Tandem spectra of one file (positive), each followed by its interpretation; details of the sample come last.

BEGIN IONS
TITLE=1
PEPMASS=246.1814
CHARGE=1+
57.9612 4
70.0655 100 C4H8N+ loss of C7H16N2O3
72.0812 7 C4H10N+ loss of C7H14N2O3
76.0647 5
84.0454 6 C4H6NO+ loss of C7H18N2O2
86.0965 27 C5H12N+ loss of C6H12N2O3
88.0388 5 C3H6NO2+ loss of C8H18N2O
115.0868 76 C5H11N2O+ loss of C6H13NO2
131.0583 11
132.0299 6
132.1024 7 C6H14NO2+ loss of C5H10N2O
141.8609 6
174.9913 6
183.1505 7
200.1284 35 C10H18NO3+ loss of CH6N2
228.1230 7
229.1552 34 C11H21N2O3+ loss of NH3
246.1813 15 precursor
END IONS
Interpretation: C11H24N3O3+; most likely C11H23N3O3 as [M+H]+. No structure assigned. Likely class: Carboxylic acids and derivatives. Eluted at 0.4 min.
Ranked candidates for C11H23N3O3 [M+H]+: 0.12 2-[[(2R)-2,5-diaminopentanoyl]amino]-4-methylpentanoic acid, CC(C)CC(NC(=O)C(N)CCCN)C(=O)O (in silico); 0.07 2-[[(2S)-2,5-diaminopentanoyl]amino]-3-methylpentanoic acid, CCC(C)C(NC(=O)C(N)CCCN)C(=O)O (in silico); 0.81 none of these

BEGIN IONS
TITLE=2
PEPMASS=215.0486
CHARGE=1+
65.0390 2 C5H5+ loss of C3H6N2O3S
68.0499 5 C4H6N+ loss of C4H5NO3S
92.0496 19 C6H6N+ from *c1ccc(N)cc1
108.0445 43 C6H6NO+ loss of C2H5NO2S
110.0602 5 C6H8NO+ loss of C2H3NO2S
156.0115 100 C6H6NO2S+ from *S(=O)(=O)c1ccc(N)cc1
END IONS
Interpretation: C8H10N2O3S, seen as [M+H]+. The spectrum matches Sulfacetamide, CC(=O)NS(=O)(=O)c1ccc(N)cc1 (MSI level 2). (Benzenoids / Benzene and substituted derivatives). Eluted at 0.6 min.

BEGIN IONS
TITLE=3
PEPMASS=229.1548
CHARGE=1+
61.0401 3
70.0655 100 C4H8N+ loss of C7H13NO3
72.0811 56 C4H10N+ loss of C7H11NO3
77.8821 4
84.0446 42 C4H6NO+ loss of C7H15NO2
86.0966 10 C5H12N+ loss of C6H9NO3
99.0443 3
116.0707 10 C5H10NO2+ loss of C6H11NO
118.0864 37 C5H12NO2+ loss of C6H9NO
123.0802 5 C8H11O+ loss of C3H10N2O2
125.0595 6 C7H9O2+ loss of C4H12N2O
133.0642 3
138.0914 5 C8H12NO+ loss of C3H9NO2
151.0755 16 C9H11O2+ loss of C2H10N2O
155.1181 6 C8H15N2O+ loss of C3H6O2
167.0706 24
169.0861 20 C9H13O3+ loss of C2H8N2
183.1131 56 C9H15N2O2+ loss of C2H6O
183.1498 3
193.0866 2
211.1099 3
229.1553 20 precursor
END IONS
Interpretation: C11H21N2O3+; most likely C11H20N2O3 as [M+H]+. No structure assigned. Likely class: Carboxylic acids and derivatives. Eluted at 0.6 min.

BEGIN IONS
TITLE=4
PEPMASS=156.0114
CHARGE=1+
65.0390 24 C5H5+ loss of CHNO2S
68.0499 19 C4H6N+ loss of C2O2S
78.0341 3
79.0181 3
80.0498 3
92.0496 82 C6H6N+ loss of O2S
96.0445 3
108.0445 100 C6H6NO+ loss of OS
110.0602 33
156.0116 8 precursor
END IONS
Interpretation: The ion is C6H6NO2S+. Likely class: Benzene and substituted derivatives. May be an in-source fragment. Eluted at 0.8 min.

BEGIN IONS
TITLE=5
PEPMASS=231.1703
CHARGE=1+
55.0181 4 C3H3O+ loss of C8H20N2O2
69.9086 5
70.9200 4
72.0812 100 C4H10N+ loss of C7H13NO3
86.0964 7 C5H12N+ loss of C6H11NO3
97.0650 18 C6H9O+ loss of C5H14N2O2
111.0805 14 C7H11O+ loss of C4H12N2O2
132.1019 11 C6H14NO2+ loss of C5H9NO
139.0757 9 C8H11O2+ loss of C3H12N2O
146.0841 4
167.0706 5
231.1696 8 precursor
END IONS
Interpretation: C11H23N2O3+; most likely C11H22N2O3 as [M+H]+. No structure assigned. Likely class: Carboxylic acids and derivatives. Eluted at 0.9 min.
Ranked candidates for C11H22N2O3 [M+H]+: 0.07 Valylleucine, CC(C)CC(NC(=O)C(N)C(C)C)C(=O)O; 0.04 ValylIsoleucine, CCC(C)C(NC(=O)C(N)C(C)C)C(=O)O; 0.89 none of these

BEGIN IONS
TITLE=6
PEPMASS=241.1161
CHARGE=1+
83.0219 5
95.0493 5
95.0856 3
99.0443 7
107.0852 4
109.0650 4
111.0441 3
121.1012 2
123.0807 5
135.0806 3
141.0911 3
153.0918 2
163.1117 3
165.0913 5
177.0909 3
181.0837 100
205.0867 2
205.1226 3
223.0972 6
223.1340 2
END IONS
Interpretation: Unassigned. Eluted at 1.9 min.

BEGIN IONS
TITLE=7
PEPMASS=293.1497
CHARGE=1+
67.0546 1
71.0859 35 C5H11+
81.0702 1
99.0805 19 C6H11O+ loss of C9H10N2O3
107.0855 1
123.0554 24 C6H7N2O+ loss of C9H14O3
125.0963 1
127.1118 3 C8H15O+ loss of C7H6N2O3
171.1018 1
189.1124 1
249.1599 4 C14H21N2O2+ loss of CO2
275.1393 12 C15H19N2O3+ loss of H2O
293.1499 100 precursor
END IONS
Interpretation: Tentative composition C15H21N2O4+. Eluted at 2.5 min.

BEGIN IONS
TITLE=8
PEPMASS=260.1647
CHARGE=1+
56.0501 9 C3H6N+
58.0657 11 C3H8N+
72.0811 13 C4H10N+ loss of C12H12O2
74.0604 15 C3H8NO+ loss of C13H14O
86.0967 4 C5H12N+ loss of C11H10O2
98.0966 14 C6H12N+ loss of C10H10O2
100.1118 1
111.0804 2 C7H11O+ loss of C9H11NO
116.1072 36 C6H14NO+ loss of C10H8O
129.0701 1
139.0752 2 C8H11O2+ loss of C8H11N
141.0699 2 C11H9+ loss of C5H13NO2
155.0859 5 C12H11+ loss of C4H11NO2
157.0652 9 C11H9O+ loss of C5H13NO
165.0701 2 C13H9+ loss of C3H13NO2
179.1431 2 C12H19O+ loss of C4H3NO
183.0808 22 C13H11O+ loss of C3H11NO
207.1383 5 C13H19O2+ loss of C3H3N
218.1184 3 C13H16NO2+ loss of C3H6
225.1490 10
243.1590 2
260.1649 100 precursor
END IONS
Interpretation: C16H22NO2+; most likely C16H21NO2 as [M+H]+. No structure assigned. Likely class: Naphthalenes. Eluted at 3.3 min.

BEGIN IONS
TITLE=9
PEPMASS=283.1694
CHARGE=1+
69.0339 4
81.0701 2
85.0652 2
93.0700 4
95.0491 2
99.0441 4 C5H7O2+ loss of C14H16
107.0493 100 C7H7O+ loss of C12H16O
107.0854 2
109.0652 2
111.0804 2
121.0650 3
123.0807 2
125.0963 28 C8H13O+ loss of C11H10O
133.0650 7 C9H9O+ loss of C10H14O
133.1014 3
137.0963 2
139.0752 3
147.0803 7 C10H11O+ loss of C9H12O
189.1273 11 C13H17O+ loss of C6H6O
265.1435 3
265.1808 2
283.1698 5 precursor
END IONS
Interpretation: The ion is C19H23O2+. Eluted at 3.5 min.
Ranked candidates for C19H24O3 [M+H-H2O]+: 0.10 Centrolobol, Oc1ccc(CCCCC(O)CCc2ccc(O)cc2)cc1; 0.90 none of these

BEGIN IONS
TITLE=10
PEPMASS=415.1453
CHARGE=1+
79.0543 7 C6H7+
81.0701 30 C6H9+
84.0809 5 C5H10N+ tetrahydropyridinium (piperidine type)
98.0965 63 C6H12N+ from *CC1CCCCN1
99.0442 2
125.0965 2
153.0917 2
181.0495 2
232.0971 4
301.0297 28 C11H7F6O3+ from *C(=O)c1cc(OCC(F)(F)F)ccc1OCC(F)(F)F
315.1075 4
398.1190 91 C17H18F6NO3+ loss of NH3
415.1454 100 precursor
END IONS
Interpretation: C17H20F6N2O3, seen as [M+H]+. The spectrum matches flecainide, O=C(NCC1CCCCN1)c1cc(OCC(F)(F)F)ccc1OCC(F)(F)F (MSI level 2). (Benzenoids / Benzene and substituted derivatives). Eluted at 3.5 min.

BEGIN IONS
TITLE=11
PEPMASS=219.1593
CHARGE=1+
55.0548 2 C4H7+ loss of C7H16O4
57.0339 4 C3H5O+ loss of C8H18O3
57.0704 100 C4H9+ loss of C7H14O4
67.0548 6 C5H7+ loss of C6H16O4
77.9571 6
89.0601 5 C4H9O2+ loss of C7H14O2
109.1012 14 C8H13+ loss of C3H10O4
110.1446 3
127.1116 31 C8H15O+ loss of C3H8O3
131.0491 9
131.0856 5
145.1228 6 C8H17O2+ loss of C3H6O2
159.0442 6
159.0811 3
159.1176 3
168.1793 3
176.0467 5
191.0705 12
201.1310 4
201.1486 19 C11H21O3+ loss of H2O
END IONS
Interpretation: [M+H]+ of C11H22O4. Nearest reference: MG 8:0; the fit is partial. Compound class: monoacylglycerol. Eluted at 3.9 min.

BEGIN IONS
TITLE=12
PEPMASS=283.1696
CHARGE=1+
71.0495 8 C4H7O+
81.0701 6 C6H9+
85.0649 4 C5H9O+ loss of C14H14O
89.0597 5
93.0701 4 C7H9+ loss of C12H14O2
95.0491 5 C6H7O+ loss of C13H16O
95.0857 6 C7H11+ loss of C12H12O2
99.0442 13 C5H7O2+ loss of C14H16
107.0492 100 C7H7O+ loss of C12H16O
107.0854 8 C8H11+ loss of C11H12O2
109.0650 4 C7H9O+ loss of C12H14O
109.1016 5 C8H13+ loss of C11H10O2
113.0596 4
121.1017 4 C9H13+ loss of C10H10O2
123.0806 6 C8H11O+ loss of C11H12O
127.1119 4
133.0648 8 C9H9O+ loss of C10H14O
147.0810 12 C10H11O+ loss of C9H12O
163.1120 5 C11H15O+ loss of C8H8O
189.1280 11 C13H17O+ loss of C6H6O
247.1694 5
265.1423 5
END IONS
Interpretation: The ion is C19H23O2+. Eluted at 4.1 min.

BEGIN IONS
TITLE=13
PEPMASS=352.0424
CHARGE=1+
97.0654 7 C6H9O+
99.0444 10 C5H7O2+
111.1182 8
115.0326 100 C4H7N2S+ from *Nc1ncc(C)s1
115.0626 6
141.0117 27 C5H5N2OS+ from *C(=O)Nc1ncc(C)s1
145.1028 7
192.9371 8 C3HN2O4S2+ loss of C11H13N
236.9396 8
275.1271 7
END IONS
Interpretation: Best structure, with high confidence: Meloxicam, Cc1cnc(NC(=O)C2=C(O)c3ccccc3S(=O)(=O)N2C)s1 (C14H13N3O4S2, [M+H]+). Likely class: Benzothiazines. Eluted at 4.3 min.
Ranked candidates for C14H13N3O4S2 [M+H]+: 0.97 Meloxicam, Cc1cnc(NC(=O)C2=C(O)c3ccccc3S(=O)(=O)N2C)s1; 0.03 none of these

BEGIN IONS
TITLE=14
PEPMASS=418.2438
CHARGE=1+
55.0550 17 C4H7+
63.9066 4
80.9179 4
83.0498 4 C5H7O+
86.9016 4
101.0598 27 C5H9O2+
109.1023 5 C8H13+
111.0443 56 C6H7O2+
115.9554 5
129.0547 63 C6H9O3+
147.0655 25 C6H11O4+
183.1019 26 C10H15O3+
201.1123 100 C10H17O4+
204.1136 5
229.1465 5
255.1606 5
325.8884 4
329.1594 11 C16H25O7+ loss of C4H11NO
330.7510 5
361.0876 5
401.2188 18
END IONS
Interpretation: The ion is C20H36NO8+. Eluted at 4.6 min.

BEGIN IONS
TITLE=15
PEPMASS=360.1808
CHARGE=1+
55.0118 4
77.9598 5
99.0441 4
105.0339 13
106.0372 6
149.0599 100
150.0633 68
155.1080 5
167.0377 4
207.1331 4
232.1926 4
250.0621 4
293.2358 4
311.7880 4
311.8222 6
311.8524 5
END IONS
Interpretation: No confident match or formula. Eluted at 5.0 min.

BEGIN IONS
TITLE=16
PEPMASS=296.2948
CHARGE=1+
57.0706 8 C4H9+
71.0862 7 C5H11+
77.0273 6
81.0705 13 C6H9+
81.9202 5
83.0863 6 C6H11+
95.0859 12 C7H11+
96.0899 5
107.0503 5
107.0853 6 C8H11+ loss of C11H27NO
109.1017 6 C8H13+ loss of C11H25NO
160.1198 5
173.8827 6
241.8144 6
296.2955 100 precursor
END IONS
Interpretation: The ion is C19H38NO+. Eluted at 5.3 min.

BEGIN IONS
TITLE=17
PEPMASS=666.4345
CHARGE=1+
77.9614 10
85.9031 5
86.0966 8 C5H12N+
184.0733 100 C5H15NO4P+
193.8484 6
211.2428 5 C15H31+
222.2426 5
311.8413 19
383.1820 5
END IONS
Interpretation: The ion is C33H65NO10P+. Likely class: Glycerophospholipids. Eluted at 5.8 min.

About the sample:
Species: Homo sapiens
Mass spectrometer: Q Exactive
Sample metadata: material: skin swab
Data set: Pharm vs Control Skin study
